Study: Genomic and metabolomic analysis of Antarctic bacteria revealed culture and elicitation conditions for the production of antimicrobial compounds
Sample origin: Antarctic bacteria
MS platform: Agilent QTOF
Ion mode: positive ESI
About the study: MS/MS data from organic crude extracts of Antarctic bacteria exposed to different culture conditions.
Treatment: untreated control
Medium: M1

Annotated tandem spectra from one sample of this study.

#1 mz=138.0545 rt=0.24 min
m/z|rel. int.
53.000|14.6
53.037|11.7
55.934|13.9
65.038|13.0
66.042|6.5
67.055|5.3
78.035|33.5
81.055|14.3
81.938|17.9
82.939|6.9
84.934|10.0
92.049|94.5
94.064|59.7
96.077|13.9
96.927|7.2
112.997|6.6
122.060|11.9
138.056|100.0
Ion formula C7H8NO2+; adduct and structure open. Likely class: Pyridines and derivatives. Confidence 1.00.
Peak assignments: 138.056 precursor; 94.064 C6H8N+ loss of CO2; 92.049 C6H6N+ loss of CH2O2; 78.035 C5H4N+ loss of C2H4O2; 67.055 C5H7+ loss of C2HNO2; 65.038 C5H5+ loss of C2H3NO2; 53.037 C4H5+ loss of C3H3NO2

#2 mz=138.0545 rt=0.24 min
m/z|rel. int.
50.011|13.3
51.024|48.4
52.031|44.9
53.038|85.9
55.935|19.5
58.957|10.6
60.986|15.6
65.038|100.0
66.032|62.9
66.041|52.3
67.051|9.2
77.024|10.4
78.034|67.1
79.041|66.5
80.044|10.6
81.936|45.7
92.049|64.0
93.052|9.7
Ion formula C7H8NO2+; adduct and structure open. Likely class: Pyridines and derivatives. Confidence 1.00.
Peak assignments: 92.049 C6H6N+ loss of CH2O2; 78.034 C5H4N+ loss of C2H4O2; 65.038 C5H5+ loss of C2H3NO2; 53.038 C4H5+ loss of C3H3NO2; 51.024 C4H3+ loss of C3H5NO2

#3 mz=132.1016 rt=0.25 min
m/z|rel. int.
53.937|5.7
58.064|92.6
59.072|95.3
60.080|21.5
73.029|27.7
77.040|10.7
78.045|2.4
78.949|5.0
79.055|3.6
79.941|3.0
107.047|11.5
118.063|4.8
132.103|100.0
Ion C6H14NO2+, likely [M+H]+ of C6H13NO2; structure open. Confidence 0.90.
Candidates for C6H13NO2 [M+H]+, with the chance of each: Beta-alanine betaine, C[N+](C)(C)CCC(=O)[O-], p=0.56; none of these, p=0.44
Peak assignments: 132.103 precursor; 73.029 C3H5O2+ loss of C3H9N; 60.080 C3H10N+ loss of C3H4O2; 58.064 C3H8N+ loss of C3H6O2

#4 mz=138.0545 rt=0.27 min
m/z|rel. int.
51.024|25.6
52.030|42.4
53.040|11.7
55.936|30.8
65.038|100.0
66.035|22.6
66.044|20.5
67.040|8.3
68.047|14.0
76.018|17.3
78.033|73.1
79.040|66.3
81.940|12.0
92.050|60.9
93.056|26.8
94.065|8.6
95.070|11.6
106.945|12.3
Ion formula C7H8NO2+; adduct and structure open. Likely class: Pyridines and derivatives. Confidence 1.00.
Peak assignments: 94.065 C6H8N+ loss of CO2; 92.050 C6H6N+ loss of CH2O2; 78.033 C5H4N+ loss of C2H4O2; 66.035 C4H4N+ loss of C3H4O2; 65.038 C5H5+ loss of C2H3NO2; 53.040 C4H5+ loss of C3H3NO2; 51.024 C4H3+ loss of C3H5NO2

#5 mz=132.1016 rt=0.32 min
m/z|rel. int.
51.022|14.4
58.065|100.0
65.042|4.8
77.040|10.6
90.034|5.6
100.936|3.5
Ion formula C6H14NO2+; adduct and structure open. Confidence 1.00.
Candidates, with the chance of each: Alanine betaine, CC(C(=O)[O-])[N+](C)(C)C as [M+H]+, p=0.21; (2-methoxy-2-oxoethyl)-trimethylazanium, COC(=O)C[N+](C)(C)C as [M]+, p=0.06; Beta-alanine betaine, C[N+](C)(C)CCC(=O)[O-] as [M+H]+, p=0.05; (3-hydroxy-2-oxopropyl)-trimethylazanium, C[N+](C)(C)CC(=O)CO as [M]+, p=0.03; none of these, p=0.65
Peak assignments: 58.065 C3H8N+ loss of C3H6O2; 51.022 C4H3+ loss of C2H11NO2

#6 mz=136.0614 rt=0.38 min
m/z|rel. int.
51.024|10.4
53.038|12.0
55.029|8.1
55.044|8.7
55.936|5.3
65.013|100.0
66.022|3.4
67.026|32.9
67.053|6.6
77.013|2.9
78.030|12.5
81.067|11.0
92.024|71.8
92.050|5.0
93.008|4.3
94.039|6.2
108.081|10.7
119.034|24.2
Ion formula C5H6N5+; adduct and structure open. Likely class: Imidazopyrimidines. Confidence 1.00.
Peak assignments: 119.034 C5H3N4+ loss of NH3; 94.039 C4H4N3+ loss of CH2N2; 92.024 C4H2N3+ loss of CH4N2; 65.013 C3HN2+ loss of C2H5N3; 55.029 C2H3N2+ loss of C3H3N3

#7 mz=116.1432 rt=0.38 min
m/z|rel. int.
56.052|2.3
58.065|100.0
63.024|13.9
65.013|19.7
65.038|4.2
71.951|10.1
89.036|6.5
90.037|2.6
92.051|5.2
Ion formula C7H18N+; adduct and structure open. Likely class: Organonitrogen compounds. Confidence 1.00.
Candidates for C7H18N [M]+, with the chance of each: butyl(trimethyl)azanium, CCCC[N+](C)(C)C, p=0.13; none of these, p=0.87
Peak assignments: 58.065 C3H8N+ loss of C4H10

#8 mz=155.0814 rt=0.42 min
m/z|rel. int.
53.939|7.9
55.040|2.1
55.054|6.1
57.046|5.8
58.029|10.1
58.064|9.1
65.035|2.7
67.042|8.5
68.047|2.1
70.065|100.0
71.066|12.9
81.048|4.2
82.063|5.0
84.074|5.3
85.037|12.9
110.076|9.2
Ion C7H11N2O2+, likely [M+H]+ of C7H10N2O2; structure open. Likely class: Carboxylic acids and derivatives. Confidence 0.96.
Candidates for C7H10N2O2 [M+H]+, with the chance of each: Cyclo-prolylglycine, O=C1NCC(=O)N2CCCC12, p=0.37; 3-prop-2-enylpiperazine-2,5-dione, C=CCC1NC(=O)CNC1=O, p=0.15; 3-propan-2-ylidenepiperazine-2,5-dione, CC(C)=C1NC(=O)CNC1=O, p=0.06; 6,7,8,8a-tetrahydro-4H-pyrrolo[1,2-a]pyrazine-1,3-dione, O=C1CN2CCCC2C(=O)N1, p=0.03; none of these, p=0.39
Peak assignments: 70.065 C4H8N+ loss of C3H3NO2; 58.064 C3H8N+ loss of C4H3NO2; 58.029 C2H4NO+ loss of C5H7NO; 57.046 C2H5N2+ loss of C5H6O2; 55.054 C4H7+

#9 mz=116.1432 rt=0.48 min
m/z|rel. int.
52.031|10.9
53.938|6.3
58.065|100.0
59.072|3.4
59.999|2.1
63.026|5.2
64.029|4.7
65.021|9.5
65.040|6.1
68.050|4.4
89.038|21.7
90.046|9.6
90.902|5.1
Ion formula C7H18N+; adduct and structure open. Likely class: Organonitrogen compounds. Confidence 1.00.
Candidates for C7H18N [M]+, with the chance of each: butyl(trimethyl)azanium, CCCC[N+](C)(C)C, p=0.13; none of these, p=0.87
Peak assignments: 58.065 C3H8N+ loss of C4H10

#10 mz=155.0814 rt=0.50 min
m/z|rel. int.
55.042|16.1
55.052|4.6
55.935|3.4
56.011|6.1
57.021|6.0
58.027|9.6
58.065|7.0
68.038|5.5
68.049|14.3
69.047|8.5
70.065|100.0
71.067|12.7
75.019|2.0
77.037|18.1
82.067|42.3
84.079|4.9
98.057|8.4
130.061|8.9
Ion C7H11N2O2+, likely [M+H]+ of C7H10N2O2; structure open. Likely class: Carboxylic acids and derivatives. Confidence 0.95.
Candidates for C7H10N2O2 [M+H]+, with the chance of each: Cyclo-prolylglycine, O=C1NCC(=O)N2CCCC12, p=0.37; 3-prop-2-enylpiperazine-2,5-dione, C=CCC1NC(=O)CNC1=O, p=0.15; 3-propan-2-ylidenepiperazine-2,5-dione, CC(C)=C1NC(=O)CNC1=O, p=0.06; 6,7,8,8a-tetrahydro-4H-pyrrolo[1,2-a]pyrazine-1,3-dione, O=C1CN2CCCC2C(=O)N1, p=0.03; none of these, p=0.39
Peak assignments: 77.037 C6H5+ loss of CH6N2O2; 70.065 C4H8N+ loss of C3H3NO2; 68.049 C4H6N+ loss of C3H5NO2; 58.065 C3H8N+ loss of C4H3NO2

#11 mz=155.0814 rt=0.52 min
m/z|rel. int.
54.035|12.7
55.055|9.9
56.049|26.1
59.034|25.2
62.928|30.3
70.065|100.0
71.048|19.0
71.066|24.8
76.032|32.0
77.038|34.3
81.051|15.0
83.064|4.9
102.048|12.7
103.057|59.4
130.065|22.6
Ion C7H11N2O2+, likely [M+H]+ of C7H10N2O2; structure open. Confidence 0.92.
Peak assignments: 77.038 C6H5+ loss of CH6N2O2; 71.048 C4H7O+ loss of C3H4N2O; 70.065 C4H8N+ loss of C3H3NO2; 56.049 C3H6N+ loss of C4H5NO2; 55.055 C4H7+

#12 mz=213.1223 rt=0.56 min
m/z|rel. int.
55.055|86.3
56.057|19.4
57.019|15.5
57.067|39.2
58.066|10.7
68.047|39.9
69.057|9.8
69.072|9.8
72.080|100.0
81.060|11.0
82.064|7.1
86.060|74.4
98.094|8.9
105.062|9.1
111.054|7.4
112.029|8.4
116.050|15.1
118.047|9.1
Ion C10H17N2O3+, likely [M+H]+ of C10H16N2O3; structure open. Likely class: Carboxylic acids and derivatives. Confidence 0.93.
Candidates for C10H16N2O3 [M+H]+, with the chance of each: CC(C)C1NC(=O)C2CC(O)CN2C1=O, p=0.49; CC(C)C1NC(=O)C2C(O)CCN2C1=O, p=0.10; none of these, p=0.41
Peak assignments: 116.050 C8H6N+ loss of C2H11NO3; 111.054 C5H7N2O+; 86.060 C4H8NO+; 82.064 C5H8N+; 72.080 C4H10N+; 58.066 C3H8N+; 55.055 C4H7+

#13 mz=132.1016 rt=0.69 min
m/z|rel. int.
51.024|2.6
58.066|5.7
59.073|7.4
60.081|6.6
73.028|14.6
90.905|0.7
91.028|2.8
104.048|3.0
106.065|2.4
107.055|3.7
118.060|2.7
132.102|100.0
Ion formula C6H14NO2+; adduct and structure open. Likely class: Organonitrogen compounds. Confidence 1.00.
Candidates for C6H13NO2 [M+H]+, with the chance of each: Beta-alanine betaine, C[N+](C)(C)CCC(=O)[O-], p=0.43; none of these, p=0.57
Peak assignments: 132.102 precursor; 73.028 C3H5O2+ loss of C3H9N; 60.081 C3H10N+ loss of C3H4O2; 58.066 C3H8N+ loss of C3H6O2; 51.024 C4H3+ loss of C2H11NO2

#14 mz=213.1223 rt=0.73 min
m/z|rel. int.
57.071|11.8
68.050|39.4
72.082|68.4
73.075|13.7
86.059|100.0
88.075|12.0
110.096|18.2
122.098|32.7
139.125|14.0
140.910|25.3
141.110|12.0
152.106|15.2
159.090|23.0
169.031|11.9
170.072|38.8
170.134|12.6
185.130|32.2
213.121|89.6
Ion C10H17N2O3+, likely [M+H]+ of C10H16N2O3; structure open. Likely class: Carboxylic acids and derivatives. Confidence 0.93.
Candidates for C10H16N2O3 [M+H]+, with the chance of each: CC(C)C1NC(=O)C2CC(O)CN2C1=O, p=0.48; CC(C)C1NC(=O)C2C(O)CCN2C1=O, p=0.06; none of these, p=0.46
Peak assignments: 213.121 precursor; 159.090 C10H11N2+ loss of 3 H2O; 152.106 C9H14NO+ loss of CH3NO2; 122.098 C8H12N+ loss of C2H5NO3; 110.096 C7H12N+; 88.075 C4H10NO+; 86.059 C4H8NO+; 73.075 C3H9N2+; 72.082 C4H10N+; 68.050 C4H6N+; 57.071 C4H9+

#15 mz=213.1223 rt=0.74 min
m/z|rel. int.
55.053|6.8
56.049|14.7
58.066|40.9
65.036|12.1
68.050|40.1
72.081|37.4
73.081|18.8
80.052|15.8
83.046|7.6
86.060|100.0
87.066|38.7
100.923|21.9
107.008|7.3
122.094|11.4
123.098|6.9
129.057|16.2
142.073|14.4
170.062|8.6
Ion C10H17N2O3+, likely [M+H]+ of C10H16N2O3; structure open. Likely class: Carboxylic acids and derivatives. Confidence 0.93.
Candidates for C10H16N2O3 [M+H]+, with the chance of each: CC(C)C1NC(=O)C2CC(O)CN2C1=O, p=0.49; CC(C)C1NC(=O)C2C(O)CCN2C1=O, p=0.10; none of these, p=0.41
Peak assignments: 122.094 C8H12N+ loss of C2H5NO3; 86.060 C4H8NO+; 72.081 C4H10N+; 68.050 C4H6N+; 58.066 C3H8N+; 56.049 C3H6N+; 55.053 C4H7+

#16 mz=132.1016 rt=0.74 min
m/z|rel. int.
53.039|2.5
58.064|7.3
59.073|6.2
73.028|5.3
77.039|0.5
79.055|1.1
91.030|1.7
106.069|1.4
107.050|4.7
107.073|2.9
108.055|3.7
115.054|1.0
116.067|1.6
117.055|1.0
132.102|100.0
Ion C6H14NO2+, likely [M+H]+ of C6H13NO2; structure open. Confidence 0.94.
Candidates for C6H14NO2 [M]+, with the chance of each: (3-hydroxy-2-oxopropyl)-trimethylazanium, C[N+](C)(C)CC(=O)CO, p=0.12; (2-hydroxy-3-oxopropyl)-trimethylazanium, C[N+](C)(C)CC(O)C=O, p=0.06; acetyloxymethyl(trimethyl)azanium, CC(=O)OC[N+](C)(C)C, p=0.06; none of these, p=0.76
Peak assignments: 132.102 precursor; 79.055 C6H7+ loss of 2 H2O + NH3; 73.028 C3H5O2+ loss of C3H9N; 58.064 C3H8N+ loss of C3H6O2; 53.039 C4H5+ loss of C2H9NO2

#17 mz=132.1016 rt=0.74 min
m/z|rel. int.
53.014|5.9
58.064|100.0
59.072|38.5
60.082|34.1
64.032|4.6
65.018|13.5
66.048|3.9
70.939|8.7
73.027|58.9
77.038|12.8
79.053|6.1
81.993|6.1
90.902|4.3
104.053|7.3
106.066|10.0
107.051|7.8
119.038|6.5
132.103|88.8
Ion formula C6H14NO2+; adduct and structure open. Confidence 0.99.
Candidates, with the chance of each: (2-hydroxy-3-oxopropyl)-trimethylazanium, C[N+](C)(C)CC(O)C=O as [M]+, p=0.18; Beta-alanine betaine, C[N+](C)(C)CCC(=O)[O-] as [M+H]+, p=0.08; none of these, p=0.74
Peak assignments: 132.103 precursor; 79.053 C6H7+ loss of 2 H2O + NH3; 73.027 C3H5O2+ loss of C3H9N; 60.082 C3H10N+ loss of C3H4O2; 58.064 C3H8N+ loss of C3H6O2

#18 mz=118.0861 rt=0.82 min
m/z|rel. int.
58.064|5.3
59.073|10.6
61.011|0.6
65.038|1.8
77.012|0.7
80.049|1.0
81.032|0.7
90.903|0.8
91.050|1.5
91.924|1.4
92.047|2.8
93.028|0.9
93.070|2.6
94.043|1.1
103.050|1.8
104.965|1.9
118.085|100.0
Ion formula C5H12NO2+; adduct and structure open. Likely class: Carboxylic acids and derivatives. Confidence 0.98.
Peak assignments: 118.085 precursor; 65.038 C5H5+ loss of 2 H2O + NH3; 58.064 C3H8N+ loss of C2H4O2

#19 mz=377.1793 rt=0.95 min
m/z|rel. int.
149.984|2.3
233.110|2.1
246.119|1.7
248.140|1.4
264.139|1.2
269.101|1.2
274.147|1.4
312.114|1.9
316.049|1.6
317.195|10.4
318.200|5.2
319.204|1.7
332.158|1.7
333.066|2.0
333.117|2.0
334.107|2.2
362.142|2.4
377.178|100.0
No annotation.

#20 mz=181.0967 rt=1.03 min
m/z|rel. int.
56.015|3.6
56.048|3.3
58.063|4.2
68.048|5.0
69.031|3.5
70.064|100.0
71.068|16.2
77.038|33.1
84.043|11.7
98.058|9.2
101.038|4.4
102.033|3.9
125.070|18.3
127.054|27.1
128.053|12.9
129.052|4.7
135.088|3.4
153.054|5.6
Ion formula C9H13N2O2+; adduct and structure open. Confidence 0.95.
Peak assignments: 125.070 C6H9N2O+ loss of C3H4O; 101.038 C8H5+ loss of CH8N2O2; 98.058 C5H8NO+ loss of C4H5NO; 84.043 C4H6NO+ loss of C5H7NO; 77.038 C6H5+; 70.064 C4H8N+; 68.048 C4H6N+

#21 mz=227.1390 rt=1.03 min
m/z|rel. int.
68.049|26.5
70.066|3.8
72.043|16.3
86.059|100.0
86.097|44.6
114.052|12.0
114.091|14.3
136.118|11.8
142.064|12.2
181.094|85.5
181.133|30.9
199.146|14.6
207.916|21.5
Ion C11H19N2O3+, likely [M+H]+ of C11H18N2O3; structure open. Likely class: Carboxylic acids and derivatives. Confidence 0.95.
Candidates for C11H18N2O3 [M+H]+, with the chance of each: cyclo(2-Hydroxy-Pro-Leu), CC(C)CC1NC(=O)C2(O)CCCN2C1=O, p=0.13; CC(C)CC1NC(=O)C2C(O)CCN2C1=O, p=0.10; CC(C)CC1N=C(O)C2CCC(O)N2C1=O, p=0.05; CCC(C)C1NC(=O)C2CCC(O)N2C1=O, p=0.04; none of these, p=0.68
Peak assignments: 181.133 C10H17N2O+ loss of CH2O2; 142.064 C10H8N+ loss of CH11NO3; 114.091 C6H12NO+; 86.097 C5H12N+; 86.059 C4H8NO+; 72.043 C3H6NO+; 68.049 C4H6N+

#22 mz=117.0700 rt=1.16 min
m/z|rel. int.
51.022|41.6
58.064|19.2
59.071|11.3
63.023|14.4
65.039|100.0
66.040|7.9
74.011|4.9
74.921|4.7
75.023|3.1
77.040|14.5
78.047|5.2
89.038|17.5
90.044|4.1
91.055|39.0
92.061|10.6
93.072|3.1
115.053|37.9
Ion formula C9H9+; adduct and structure open. Confidence 0.90.
Peak assignments: 91.055 C7H7+ loss of C2H2; 89.038 C7H5+ loss of C2H4; 77.040 C6H5+ loss of C3H4; 65.039 C5H5+ loss of C4H4; 63.023 C5H3+ loss of C4H6; 51.022 C4H3+ loss of C5H6

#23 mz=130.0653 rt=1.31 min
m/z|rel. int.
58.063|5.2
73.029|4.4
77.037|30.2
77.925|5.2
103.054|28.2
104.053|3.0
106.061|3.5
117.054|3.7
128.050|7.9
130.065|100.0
Ion formula C9H8N+; adduct and structure open. Confidence 1.00.
Peak assignments: 130.065 precursor; 103.054 C8H7+ loss of HCN; 77.037 C6H5+ loss of C3H3N

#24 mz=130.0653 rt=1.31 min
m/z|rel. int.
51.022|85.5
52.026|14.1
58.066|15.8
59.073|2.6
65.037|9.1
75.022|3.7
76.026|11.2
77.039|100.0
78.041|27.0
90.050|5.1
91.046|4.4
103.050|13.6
Ion formula C9H8N+; adduct and structure open. Confidence 1.00.
Peak assignments: 77.039 C6H5+ loss of C3H3N; 65.037 C5H5+ loss of C4H3N; 51.022 C4H3+ loss of C5H5N

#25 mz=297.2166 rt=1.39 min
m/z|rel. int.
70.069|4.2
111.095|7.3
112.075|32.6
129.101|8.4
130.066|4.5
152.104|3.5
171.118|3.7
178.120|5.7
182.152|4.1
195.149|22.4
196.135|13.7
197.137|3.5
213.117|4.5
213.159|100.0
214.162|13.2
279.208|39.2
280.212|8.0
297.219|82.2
Ion formula C16H29N2O3+; adduct and structure open. Confidence 0.99.
Peak assignments: 297.219 precursor; 279.208 C16H27N2O2+ loss of H2O; 213.159 C11H21N2O2+ loss of C5H8O; 195.149 C11H19N2O+; 182.152 C11H20NO+; 178.120 C11H16NO+; 130.066 C9H8N+; 129.101 C6H13N2O+; 112.075 C6H10NO+

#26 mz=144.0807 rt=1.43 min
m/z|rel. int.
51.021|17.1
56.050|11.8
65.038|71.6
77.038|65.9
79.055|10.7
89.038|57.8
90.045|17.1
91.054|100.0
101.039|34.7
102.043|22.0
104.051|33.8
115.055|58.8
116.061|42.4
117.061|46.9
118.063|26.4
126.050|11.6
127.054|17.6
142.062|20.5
Ion formula C10H10N+; adduct and structure open. Confidence 1.00.
Peak assignments: 127.054 C10H7+ loss of NH3; 115.055 C9H7+ loss of CH3N; 101.039 C8H5+ loss of C2H5N; 91.054 C7H7+ loss of C3H3N; 89.038 C7H5+ loss of C3H5N; 79.055 C6H7+ loss of C4H3N; 77.038 C6H5+ loss of C4H5N; 65.038 C5H5+ loss of C5H5N; 56.050 C3H6N+ loss of C7H4; 51.021 C4H3+ loss of C6H7N

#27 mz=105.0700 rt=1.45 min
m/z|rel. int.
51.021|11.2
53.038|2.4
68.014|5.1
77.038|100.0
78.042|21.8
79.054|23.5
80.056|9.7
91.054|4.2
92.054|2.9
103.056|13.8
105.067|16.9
Ion formula C8H9+; adduct and structure open. Confidence 1.00.
Peak assignments: 91.054 C7H7+ loss of CH2; 79.054 C6H7+ loss of C2H2; 77.038 C6H5+ loss of C2H4; 51.021 C4H3+ loss of C4H6

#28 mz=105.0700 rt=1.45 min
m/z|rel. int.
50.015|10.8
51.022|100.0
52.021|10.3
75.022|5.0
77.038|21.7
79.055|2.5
Ion formula C8H9+; adduct and structure open. Confidence 1.00.
Peak assignments: 77.038 C6H5+ loss of C2H4; 51.022 C4H3+ loss of C4H6

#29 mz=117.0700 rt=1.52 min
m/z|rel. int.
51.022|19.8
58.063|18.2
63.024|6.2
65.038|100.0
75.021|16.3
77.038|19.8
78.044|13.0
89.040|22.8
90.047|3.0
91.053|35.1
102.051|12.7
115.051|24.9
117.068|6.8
Ion formula C9H9+; adduct and structure open. Confidence 0.90.
Peak assignments: 117.068 precursor; 91.053 C7H7+ loss of C2H2; 89.040 C7H5+ loss of C2H4; 77.038 C6H5+ loss of C3H4; 65.038 C5H5+ loss of C4H4; 63.024 C5H3+ loss of C4H6; 51.022 C4H3+ loss of C5H6
